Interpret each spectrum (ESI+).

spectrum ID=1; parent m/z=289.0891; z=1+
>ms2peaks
61.0289:0.03 "C2H5O2+"
84.9598:0.09
85.0285:0.16 "C4H5O2+"
90.9763:0.04
91.0390:0.04 "C3H7O3+"
97.0284:0.12 "C5H5O2+"
127.0389:0.09 "C6H7O3+"
145.0499:0.04 "C6H9O4+"
174.9005:0.03
192.9105:0.08
197.0410:0.02
199.0571:0.02
220.9062:0.03
223.2242:0.02
237.9085:0.13
243.0473:0.64 "C8H12NaO7+ loss of C2H6O"
243.0701:0.03
244.0503:0.02
248.9002:0.11
265.9026:0.04
266.9101:0.03
271.0790:0.08 "C10H16NaO7+ loss of H2O"
289.0890:1.00 "C10H18NaO8+ (precursor)"
Interpretation: Ion C10H18NaO8+, likely [M+Na]+ of C10H18O8; structure open. tR 35 s.
Candidates for C10H18O8 [M+Na]+, with the chance of each: CCOC1(C(=O)O)CC(O)C(O)C(C(O)CO)O1 (in silico), p=0.14 | diethyl 2,3,4,5-tetrahydroxyhexanedioate, CCOC(=O)C(O)C(O)C(O)C(O)C(=O)OCC, p=0.05 | not listed, p=0.81

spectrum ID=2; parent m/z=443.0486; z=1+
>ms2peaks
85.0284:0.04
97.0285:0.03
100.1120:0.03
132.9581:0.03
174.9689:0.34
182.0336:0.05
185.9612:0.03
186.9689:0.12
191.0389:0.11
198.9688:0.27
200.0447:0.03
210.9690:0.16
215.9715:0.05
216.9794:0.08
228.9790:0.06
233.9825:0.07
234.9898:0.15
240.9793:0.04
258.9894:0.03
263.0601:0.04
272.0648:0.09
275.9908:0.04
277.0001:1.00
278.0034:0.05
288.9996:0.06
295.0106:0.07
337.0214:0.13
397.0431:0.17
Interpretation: Unassigned. tR 24 s.

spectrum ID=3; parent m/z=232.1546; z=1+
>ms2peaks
60.0812:0.10 "C3H10N+"
85.0285:1.00 "C4H5O2+"
144.1020:0.02
173.0809:0.19 "C8H13O4+ loss of C3H9N"
232.1543:0.38 "C11H22NO4+ (precursor)"
Interpretation: CAR 4:0, C11H21NO4, [M+H]+; acylcarnitine by its class-specific fragments. Branching and the place of the chain on the backbone are not determined. tR 17 s.

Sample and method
Study organism: Homo sapiens
MS platform: Q Exactive
Study design: Commercial baby formula products were profiled by untargeted LC-MS/MS as part of a food metabolomics project. The design is a small set of different formula products plus a solvent blank, without replicates.
Preparation in this study: Thermo Q Exactive, C18 reversed-phase UHPLC, positive polarity data-dependent LC-MS/MS.
Material: baby formula
Method: C18 RP-UHPLC, positive mode, Q Exactive
Product: Abbot Pro Advance
Dataset: FOOD Project - Baby Formula
MassIVE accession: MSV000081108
